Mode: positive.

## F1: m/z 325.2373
(289.2162,999) "C19H29O2+ loss of 2 H2O"
(261.2213,599)
(307.2282,469) "C19H31O3+ loss of H2O"
(109.1015,461) "C8H13+"
(151.1481,398)
(121.1014,396) "C9H13+"
(177.1272,381) "C12H17O+ loss of C7H16O3"
(137.0963,374) "C9H13O+ loss of C10H20O3"
(325.2355,370) "C19H33O4+ (precursor)"
(95.0861,350) "C7H11+"
(279.2320,349)
(81.0705,212) "C6H9+"
(123.1170,203) "C9H15+"
(271.2062,192) "C19H27O+ loss of 3 H2O"
Result: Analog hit: FA 18:2;O3 | [M+H-H2O]+ | delta +14.0157 | +CH2. (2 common, 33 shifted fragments) That gives C19H33O4+. The link is tentative. It comes off at 597 s.

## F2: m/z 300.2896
(300.2899,999) "C18H38NO2+ (precursor)"
(104.0711,220) "C4H10NO2+ loss of C14H28"
(282.2792,27) "C18H36NO+ loss of H2O"
(85.1018,20) "C6H13+"
(265.2165,18)
(89.0604,17)
(109.1014,15) "C8H13+ loss of C10H25NO2"
(99.0919,14)
(100.0760,11) "C5H10NO+"
(103.0391,10)
(133.0860,10)
(100.0956,9)
(283.1758,8)
(241.2366,8)
Result: Ion C18H38NO2+, likely [M+H]+ of C18H37NO2; structure open. It comes off at 598 s.

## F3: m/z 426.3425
(89.0603,999) "C4H9O2+"
(133.0860,459) "C6H13O3+"
(85.1018,194) "C6H13+"
(409.3161,160) "C21H45O7+ loss of NH3"
(177.1123,136) "C8H17O4+"
(283.1750,112) "C12H27O7+ loss of C9H21N"
(163.0756,76) "C10H11O2+"
(215.2004,72) "C13H27O2+"
(182.1541,66) "C11H20NO+"
(123.0807,42)
(229.1435,42) "C12H21O4+ loss of C9H27NO3"
(358.1511,36)
(117.0912,32)
(105.0336,30)
Result: Ion C21H48NO7+, likely [M+NH4]+ of C21H44O7; structure open. Likely class: Organooxygen compounds. It comes off at 598 s.
Possible structures for C21H44O7 [M+NH4]+ (probability): CCCCCCCCCOCCOCCOCCOCCOCCOCCO 0.49; other 0.51

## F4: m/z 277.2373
(89.0603,999)
(151.0965,292) "C6H15O4+ loss of C9H18"
(85.1018,206) "C6H13+ loss of C9H20O4"
(133.0861,200)
(107.0707,45) "C4H11O3+ loss of C11H22O"
Result: Composition C15H33O4+; not identified further. Likely class: Organooxygen compounds. It comes off at 599 s.

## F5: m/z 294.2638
(89.0603,999)
(151.0965,722) "C6H15O4+ loss of C9H21N"
(133.0860,284)
(277.2373,258) "C15H33O4+ loss of NH3"
(85.1018,191) "C6H13+"
(107.0707,49) "C4H11O3+ loss of C11H25NO"
Result: Ion C15H36NO4+, likely [M+NH4]+ of C15H32O4; structure open. Likely class: Organooxygen compounds. It comes off at 599 s.
Possible structures for C15H32O4 [M+NH4]+ (probability): 2-[2-(2-nonoxyethoxy)ethoxy]ethanol, CCCCCCCCCOCCOCCOCCO 0.45; 2-[2-[2-(7-methyloctoxy)ethoxy]ethoxy]ethanol, CC(C)CCCCCCOCCOCCOCCO 0.04; other 0.51

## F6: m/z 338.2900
(89.0603,999)
(195.1228,437) "C8H19O5+ loss of C9H21N"
(133.0861,415)
(321.2636,409) "C17H37O5+ loss of NH3"
(85.1018,171) "C6H13+"
(177.1122,87)
(151.0966,64) "C6H15O4+ loss of C11H25NO"
(107.0707,60) "C4H11O3+"
(215.2005,44)
Result: Ion C17H40NO5+, likely [M+NH4]+ of C17H36O5; structure open. Likely class: Organooxygen compounds. It comes off at 599 s.
Possible structures for C17H36O5 [M+NH4]+ (probability): 2-[2-[2-(2-nonoxyethoxy)ethoxy]ethoxy]ethanol, CCCCCCCCCOCCOCCOCCOCCO 0.34; 2-[2-[2-[2-(7-methyloctoxy)ethoxy]ethoxy]ethoxy]ethanol, CC(C)CCCCCCOCCOCCOCCOCCO 0.06; other 0.60

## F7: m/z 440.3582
(173.1538,999) "C10H21O2+"
(358.1508,416)
(117.0913,363) "C6H13O2+"
(115.1121,361) "C7H15O+"
(89.0603,236) "C4H9O2+"
(133.0860,143) "C6H13O3+"
(423.3334,140) "C22H47O7+ loss of NH3"
(103.0393,135) "C4H7O3+"
(85.1018,121) "C6H13+"
(357.1467,114)
(175.1333,89) "C9H19O3+"
(231.1960,75) "C13H27O3+"
(101.0966,62) "C6H13O+"
(123.0807,62)
Result: Ion C22H50NO7+, likely [M+NH4]+ of C22H46O7; structure open. It comes off at 602 s.
Possible structures for C22H46O7 [M+NH4]+ (probability): CCCCOCC(C)OCC(C)OCC(C)OCC(C)OCC(C)OCC(C)O 0.24; CCCCOC(C)COC(C)COC(C)COC(C)COC(C)COC(C)CO 0.07; other 0.69

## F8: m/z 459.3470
(459.3482,999) "C29H47O4+ (precursor)"
(263.1644,265) "C16H23O3+ loss of C13H24O"
(109.1016,102) "C8H13+"
(441.3380,87) "C29H45O3+ loss of H2O"
(95.0861,84) "C7H11+"
(121.1014,81) "C9H13+"
(209.1164,80)
(81.0705,71) "C6H9+"
(151.0750,63) "C9H11O2+"
(123.1167,62) "C9H15+"
(107.0861,59) "C8H11+"
(97.1018,56) "C7H13+"
(119.0861,54) "C9H11+"
(93.0706,52) "C7H9+"
Result: Composition C29H47O4+; not identified further. It comes off at 602 s.

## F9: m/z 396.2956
(89.0603,999) "C4H9O2+"
(133.0860,479) "C6H13O3+"
(85.1019,431) "C6H13+"
(379.3051,358)
(95.0861,259) "C7H11+"
(103.0397,214) "C4H7O3+"
(177.1129,214) "C8H17O4+"
(123.0808,199)
(83.0862,199) "C6H11+"
(239.1488,194) "C10H23O6+ loss of C9H19NO"
(81.0706,193) "C6H9+"
(103.0759,188) "C5H11O2+"
(121.1018,176) "C9H13+"
(93.0706,163) "C7H9+"
Result: Ion C19H42NO7+, likely [M+NH4]+ of C19H38O7; structure open. It comes off at 603 s.

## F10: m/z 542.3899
(87.0447,999) "C4H7O2+"
(89.0603,226) "C4H9O2+"
(113.0601,197) "C6H9O2+"
(131.0705,156) "C6H11O3+"
(542.3928,125) "C26H56NO10+ (precursor)"
(133.0861,111) "C6H13O3+"
(412.2534,64)
(117.0915,63) "C6H13O2+"
(95.0497,51) "C6H7O+"
(219.1228,50) "C10H19O5+"
(97.0653,49) "C6H9O+"
(175.0971,43) "C8H15O4+"
(177.1124,31)
(123.0808,30)
Result: Ion C26H56NO10+, likely [M+NH4]+ of C26H52O10; structure open. It comes off at 605 s.
Possible structures for C26H52O10 [M+NH4]+ (probability): CCCCCCCCOCCOCCOCCOCCOCCOCCOCCOCCOC(C)=O 0.20; CCCCCCCCOCCOCCOCCOCCOCCOCCOCCOCCC(=O)OC 0.05; other 0.75

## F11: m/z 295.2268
(277.2164,999) "C18H29O2+ loss of H2O"
(149.1325,886) "C11H17+ loss of C7H14O3"
(295.2263,799) "C18H31O3+ (precursor)"
(109.1016,594) "C8H13+ loss of C10H18O3"
(95.0861,476) "C7H11+"
(107.0859,426) "C8H11+ loss of C10H20O3"
(81.0705,384) "C6H9+"
(179.1433,338) "C12H19O+ loss of C6H12O2"
(121.1013,322) "C9H13+ loss of C9H18O3"
(123.0807,281)
(123.1171,272) "C9H15+ loss of C9H16O3"
(119.0859,265) "C9H11+ loss of C9H20O3"
(249.2213,264) "C17H29O+ loss of CH2O2"
(93.0704,264) "C7H9+"
Result: Composition C18H31O3+; not identified further. It comes off at 606 s.

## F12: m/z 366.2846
(87.0447,999) "C4H7O2+"
(131.0705,175) "C6H11O3+"
(219.1228,162)
(236.1492,78) "C10H22NO5+ loss of C8H18O"
(86.0606,32)
Result: Ion C18H40NO6+, likely [M+NH4]+ of C18H36O6; structure open. It comes off at 607 s.

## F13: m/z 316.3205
(316.3210,999) "C19H42NO2+ (precursor)"
(134.1177,250)
(116.1073,187)
(298.2740,169)
(98.0969,160)
(106.0867,93)
(88.0763,83)
(298.3102,50) "C19H40NO+ loss of H2O"
(188.1153,44)
(241.2164,25)
(187.1119,22)
(102.0919,19)
(95.0860,15) "C7H11+"
(81.0705,15) "C6H9+"
Result: Composition C19H42NO2+; not identified further. It comes off at 607 s.

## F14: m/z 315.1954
(187.1119,999) "C13H15O+ loss of C7H12O2"
(315.1956,628) "C20H27O3+ (precursor)"
(269.1900,95) "C19H25O+ loss of CH2O2"
(199.1119,82) "C14H15O+ loss of C6H12O2"
(81.0705,81)
(95.0860,78)
(213.1273,69) "C15H17O+ loss of C5H10O2"
(279.2323,62)
(107.0860,53)
(109.1016,52)
(147.0807,49) "C10H11O+ loss of C10H16O2"
(227.1439,47) "C16H19O+ loss of C4H8O2"
(297.1855,43)
(280.2357,40)
Result: Tentative: 1,4a-dimethyl-9-oxo-7-propan-2-yl-3,4,10,10a-tetrahydro-2H-phenanthrene-1-carboxylic acid (C20H26O3, [M+H]+), CC(C)c1ccc2c(c1)C(=O)CC1C(C)(C(=O)O)CCCC21C, or a close isomer. It comes off at 608 s.

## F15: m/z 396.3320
(89.0603,999) "C4H9O2+"
(133.0861,671) "C6H13O3+"
(379.3054,423) "C20H43O6+ loss of NH3"
(239.1492,375) "C10H23O6+ loss of C10H23N"
(85.1018,335) "C6H13+"
(177.1123,119) "C8H17O4+"
(83.0863,92) "C6H11+"
(355.1525,92)
(151.0968,53) "C6H15O4+"
(233.0805,49)
(95.0862,45) "C7H11+"
(229.2170,43)
(81.0705,39)
(123.0808,38)
Result: Ion C20H46NO6+, likely [M+NH4]+ of C20H42O6; structure open. Likely class: Organooxygen compounds. It comes off at 609 s.
Possible structures for C20H42O6 [M+NH4]+ (probability): 2-[2-[2-[2-(2-decoxyethoxy)ethoxy]ethoxy]ethoxy]ethanol, CCCCCCCCCCOCCOCCOCCOCCOCCO 0.52; CCCCC(C)CCCCOCCOCCOCCOCCOCCO 0.06; CCCCCCC(C)CCOCCOCCOCCOCCOCCO 0.05; CC(C)CCCCCCCOCCOCCOCCOCCOCCO 0.04; CCCCCC(C)CCCOCCOCCOCCOCCOCCO 0.04; other 0.29

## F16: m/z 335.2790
(89.0603,999)
(133.0861,439)
(195.1228,388) "C8H19O5+ loss of C10H20"
(85.1018,385) "C6H13+"
(123.0807,282)
(109.1016,164) "C8H13+"
(95.0860,162) "C7H11+"
(294.2047,133)
(121.1014,115) "C9H13+"
(81.0706,98) "C6H9+"
(83.0862,95) "C6H11+"
(137.0964,90) "C9H13O+ loss of C9H26O4"
(317.2484,87)
(177.1125,84)
Result: Ion C18H39O5+, likely [M+H]+ of C18H38O5; structure open. Likely class: Organooxygen compounds. It comes off at 610 s.
Possible structures for C18H38O5 [M+H]+ (probability): 2-[2-[2-(2-decoxyethoxy)ethoxy]ethoxy]ethanol, CCCCCCCCCCOCCOCCOCCOCCO 0.30; 2-[2-[2-[2-(3-methylnonoxy)ethoxy]ethoxy]ethoxy]ethanol, CCCCCCC(C)CCOCCOCCOCCOCCO 0.07; 2-[2-[2-[2-(8-methylnonoxy)ethoxy]ethoxy]ethoxy]ethanol, CC(C)CCCCCCCOCCOCCOCCOCCO 0.06; 2-[2-[2-[2-(7-methylnonoxy)ethoxy]ethoxy]ethoxy]ethanol, CCC(C)CCCCCCOCCOCCOCCOCCO 0.03; other 0.54

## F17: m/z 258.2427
(76.0764,999) "C3H10NO+ loss of C12H22O"
(100.0762,490)
(258.2433,366) "C15H32NO2+ (precursor)"
(240.2685,125)
(227.1996,90)
(240.2318,87)
(109.1013,85) "C8H13+ loss of C7H19NO2"
(95.0859,82) "C7H11+ loss of C8H21NO2"
(241.2173,71) "C15H29O2+ loss of NH3"
(83.0859,60) "C6H11+ loss of C9H21NO2"
(85.1017,44) "C6H13+ loss of C9H19NO2"
(123.1169,42) "C9H15+ loss of C6H17NO2"
(205.1945,42)
(81.0702,35) "C6H9+ loss of C9H23NO2"
Result: Formula C15H31NO2, ion [M+H]+. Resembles Lauric isopropanolamide (C(C)CCCCCCCCCC(=O)NCC(C)O) but not peak for peak; possibly an isomer. Chain, branch and double-bond positions are not determined. It comes off at 610 s.

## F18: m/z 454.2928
(87.0446,999) "C4H7O2+"
(313.2736,246) "C19H37O3+ loss of C2H8NO4P"
(131.0704,234) "C6H11O3+"
(89.0603,103) "C4H9O2+"
(219.1228,85)
(113.0600,79) "C6H9O2+"
(175.0966,47) "C8H15O4+"
(133.0860,45) "C6H13O3+"
(324.2016,42)
Result: Composition C21H45NO7P+; not identified further. Likely class: Glycerophospholipids. It comes off at 610 s.

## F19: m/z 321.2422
(303.2318,999) "C20H31O2+ loss of H2O"
(149.1326,995) "C11H17+ loss of C9H16O3"
(109.1016,809) "C8H13+"
(321.2418,708) "C20H33O3+ (precursor)"
(107.0860,587) "C8H11+"
(123.1172,527) "C9H15+ loss of C11H18O3"
(285.2212,466) "C20H29O+ loss of 2 H2O"
(121.1016,337) "C9H13+"
(257.2265,275) "C19H29+ loss of CH2O2 + H2O"
(95.0861,271) "C7H11+"
(135.1169,255) "C10H15+ loss of C10H18O3"
(147.1168,227) "C11H15+ loss of C9H18O3"
(93.0704,192) "C7H9+"
(81.0705,187) "C6H9+"
Result: Composition C20H33O3+; not identified further. Likely class: Prenol lipids. It comes off at 613 s.

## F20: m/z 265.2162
(229.1953,999) "C17H25+ loss of 2 H2O"
(159.1169,943)
(173.1326,492)
(189.1638,428) "C14H21+ loss of C3H8O2"
(247.2057,365) "C17H27O+ loss of H2O"
(95.0860,319) "C7H11+ loss of C10H18O2"
(147.1169,318) "C11H15+ loss of C6H14O2"
(265.2161,315) "C17H29O2+ (precursor)"
(107.0860,256) "C8H11+ loss of C9H18O2"
(133.1014,180) "C10H13+ loss of C7H16O2"
(119.0858,168) "C9H11+ loss of C8H18O2"
(125.0963,164) "C8H13O+ loss of C9H16O"
(81.0705,150) "C6H9+ loss of C11H20O2"
(121.1014,143) "C9H13+ loss of C8H16O2"
Result: Composition C17H29O2+; not identified further. It comes off at 614 s.

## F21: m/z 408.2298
(251.0468,999) "C12H12O4P+ loss of C10H23N"
(391.2034,611) "C22H32O4P+ loss of NH3"
(321.1251,522) "C17H22O4P+ loss of C5H13N"
Result: Ion C22H35NO4P+, likely [M+NH4]+ of C22H31O4P; structure open. It comes off at 615 s.

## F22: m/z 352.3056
(89.0603,999)
(195.1229,673) "C8H19O5+ loss of C10H23N"
(335.2786,471)
(133.0862,444)
(185.1538,407) "C11H21O2+ loss of C7H21NO3"
(85.1017,193) "C6H13+"
(83.0861,187) "C6H11+"
(117.0913,177) "C6H13O2+"
(107.0706,170) "C4H11O3+"
(270.2430,170) "C16H32NO2+ loss of C2H10O3"
(292.2153,152)
(95.0860,126) "C7H11+"
(223.1545,119) "C10H23O5+ loss of C8H19N"
(97.1019,115) "C7H13+"
Result: Ion C18H42NO5+, likely [M+NH4]+ of C18H38O5; structure open. Likely class: Organooxygen compounds. It comes off at 616 s.
Possible structures for C18H38O5 [M+NH4]+ (probability): 2-[2-[2-(2-decoxyethoxy)ethoxy]ethoxy]ethanol, CCCCCCCCCCOCCOCCOCCOCCO 0.37; 2-[2-[2-[2-(8-methylnonoxy)ethoxy]ethoxy]ethoxy]ethanol, CC(C)CCCCCCCOCCOCCOCCOCCO 0.05; other 0.58

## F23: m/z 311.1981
(98.9847,999) "H4O4P+"
(199.0731,526) "C6H16O5P+ loss of C8H16"
(95.0861,245) "C7H11+"
(83.0862,226) "C6H11+"
(109.1015,209) "C8H13+"
(255.1362,187) "C10H24O5P+ loss of C4H8"
(293.2476,150)
(81.0705,145) "C6H9+"
(311.1966,129) "C14H32O5P+ (precursor)"
(101.0966,120) "C6H13O+"
(123.0807,115)
(123.1172,113) "C9H15+ loss of C5H17O5P"
(121.1014,110) "C9H13+ loss of C5H19O5P"
(155.0468,103) "C4H12O4P+ loss of C10H20O"
Result: Ion C14H32O5P+, likely [M+H]+ of C14H31O5P; structure open. Likely class: Organic phosphoric acids and derivatives. It comes off at 616 s.
Possible structures for C14H31O5P [M+H]+ (probability): CCCCOCCOP(=O)(OCCCC)OCCCC (in silico) 0.21; other 0.79

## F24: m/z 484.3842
(89.0603,999) "C4H9O2+"
(133.0860,653) "C6H13O3+"
(327.2010,222) "C14H31O8+ loss of C10H23N"
(177.1123,164) "C8H17O4+"
(85.1017,159) "C6H13+"
(467.3571,83)
(87.0447,49) "C4H7O2+"
(123.0807,45)
(239.1473,40)
(109.1014,38)
(221.1382,32)
(283.1749,31)
Result: Ion C24H54NO8+, likely [M+NH4]+ of C24H50O8; structure open. Likely class: Organooxygen compounds. It comes off at 616 s.
Possible structures for C24H50O8 [M+NH4]+ (probability): CCCCCCCCCCOCCOCCOCCOCCOCCOCCOCCO 0.50; other 0.50

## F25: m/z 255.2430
(214.2165,999) "C13H28NO+ loss of C2H3N"
(130.1592,519) "C8H20N+ loss of C7H11NO"
(255.2435,204) "C15H31N2O+ (precursor)"
(95.0860,81) "C7H11+ loss of C8H20N2O"
(83.0862,73) "C6H11+ loss of C9H20N2O"
(81.0705,66) "C6H9+ loss of C9H22N2O"
(109.1016,65) "C8H13+ loss of C7H18N2O"
(135.1166,63) "C10H15+ loss of C5H16N2O"
(97.1017,61) "C7H13+ loss of C8H18N2O"
(121.1014,61) "C9H13+ loss of C6H18N2O"
(149.1325,55)
(107.0858,53) "C8H11+ loss of C7H20N2O"
(97.0650,50) "C6H9O+ loss of C9H22N2"
(156.1383,46) "C9H18NO+ loss of C6H13N"
Result: Composition C15H31N2O+; not identified further. It comes off at 617 s.

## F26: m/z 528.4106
(89.0603,999) "C4H9O2+"
(133.0861,571) "C6H13O3+"
(85.1017,228) "C6H13+"
(177.1127,166) "C8H17O4+"
(123.0807,143)
(95.0861,93) "C7H11+"
(109.1017,91) "C8H13+"
(81.0705,82) "C6H9+"
(511.3842,79) "C26H55O9+ loss of NH3"
(371.2284,78) "C16H35O9+ loss of C10H23N"
(123.1171,77) "C9H15+"
(97.0653,76) "C6H9O+"
(121.1015,74) "C9H13+"
(87.0446,67) "C4H7O2+"
Result: Ion C26H58NO9+, likely [M+NH4]+ of C26H54O9; structure open. Likely class: Organooxygen compounds. It comes off at 617 s.
Possible structures for C26H54O9 [M+NH4]+ (probability): CCCCCCCCCCOCCOCCOCCOCCOCCOCCOCCOCCO 0.46; CC(C)CCCCCCCOCCOCCOCCOCCOCCOCCOCCOCCO 0.05; other 0.49

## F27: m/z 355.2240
(199.0730,999) "C6H16O5P+ loss of C10H20O"
(98.9846,308) "H4O4P+"
(255.1356,245) "C10H24O5P+ loss of C6H12O"
(101.0965,233) "C6H13O+"
(83.0861,214) "C6H11+"
(143.0104,177) "C2H8O5P+"
(109.1015,135) "C8H13+"
(299.1618,106) "C12H28O6P+ loss of C4H8"
(125.0001,80) "C2H6O4P+"
(355.2228,71) "C16H36O6P+ (precursor)"
(95.0860,61) "C7H11+"
(123.1171,46) "C9H15+"
(151.1483,43) "C11H19+"
(81.0704,31)
Result: Ion C16H36O6P+, likely [M+H]+ of C16H35O6P; structure open. Likely class: Organic phosphoric acids and derivatives. It comes off at 620 s.
Possible structures for C16H35O6P [M+H]+ (probability): CCCCOCCOP(=O)(OCCCC)OCCOCCCC (in silico) 0.22; other 0.78

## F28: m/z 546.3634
(103.0394,999) "C4H7O3+"
(87.0447,511) "C4H7O2+"
(131.0703,347) "C6H11O3+"
(277.2159,261) "C18H29O2+"
(121.0651,246) "C8H9O+"
(175.0966,235) "C8H15O4+"
(165.0911,227) "C10H13O2+"
(89.0603,221) "C4H9O2+"
(233.1901,211) "C16H25O+"
(417.2106,191)
(546.3702,141) "C28H52NO9+ (precursor)"
(109.1016,134) "C8H13+"
(133.0861,133) "C6H13O3+"
(95.0860,132) "C7H11+"
Result: Ion C28H52NO9+, likely [M+NH4]+ of C28H48O9; structure open. It comes off at 621 s.
Possible structures for C28H48O9 [M+NH4]+ (probability): CC(C)(C)CC(C)(C)c1ccc(OCCOCCOCCOCCOCCOCCOCC(=O)O)cc1 (in silico) 0.22; CCCCCCCCc1ccc(OCCOCCOCCOCCOCCOCCOCC(=O)O)cc1 0.06; other 0.72

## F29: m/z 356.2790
(227.1278,999) "C12H19O4+ loss of C8H19N"
(121.0650,676) "C8H9O+"
(165.0911,505) "C10H13O2+ loss of C10H25NO2"
(89.0603,247)
(133.0860,177)
(93.0704,87) "C7H9+"
(139.0754,62) "C8H11O2+"
(209.1173,43)
(147.0806,42) "C10H11O+"
(95.0497,35)
Result: Composition C20H38NO4+; not identified further. Likely class: Benzene and substituted derivatives. It comes off at 624 s.

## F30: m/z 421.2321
(421.2326,999) "C18H39NaO7P+ (precursor)"
(146.9818,373) "C2H5NaO4P+"
(321.1436,319) "C12H27NaO6P+ loss of C6H12O"
(221.0549,126) "C6H15NaO5P+"
(341.2660,81) "C18H38NaO4+ loss of HPO3"
(203.0443,59) "C6H13NaO4P+"
(141.0885,17) "C6H14NaO2+"
Result: Ion C18H39NaO7P+, likely [M+Na]+ of C18H39O7P; structure open. Likely class: Organic phosphoric acids and derivatives. It comes off at 624 s.
Possible structures for C18H39O7P [M+Na]+ (probability): Tri(butoxyethyl)phosphate, CCCCOCCOP(=O)(OCCOCCCC)OCCOCCCC 0.17; other 0.83

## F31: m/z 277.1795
(235.1693,999) "C15H23O2+ loss of C2H2O"
(277.1800,954) "C17H25O3+ (precursor)"
(179.1067,123) "C11H15O2+ loss of C6H10O"
Result: Composition C17H25O3+; not identified further. It comes off at 625 s.

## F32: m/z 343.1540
(163.0754,999) "C10H11O2+ loss of C10H12O3"
(105.0339,801) "C7H5O+"
(95.0860,71) "C7H11+"
(81.0706,55) "C6H9+"
(109.1015,53) "C8H13+"
(95.0498,40) "C6H7O+"
(83.0861,31)
Result: Composition C20H23O5+; not identified further. Likely class: Benzene and substituted derivatives. It comes off at 627 s.

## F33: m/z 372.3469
(97.1016,999) "C7H13+"
(95.0860,935) "C7H11+"
(83.0862,820) "C6H11+"
(177.0913,779)
(81.0706,745) "C6H9+"
(109.1017,698) "C8H13+"
(163.1118,593) "C11H15O+"
(111.1173,426) "C8H15+"
(123.1170,425) "C9H15+"
(319.3005,419) "C22H39O+ loss of 2 H2O + NH3"
(121.1013,348) "C9H13+"
(191.1071,309)
(135.1170,290) "C10H15+"
(337.2734,269)
Result: Composition C22H46NO3+; not identified further. It comes off at 629 s.

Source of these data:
Mass spectrometer: Q Exactive
Run details: run type: blank
Study: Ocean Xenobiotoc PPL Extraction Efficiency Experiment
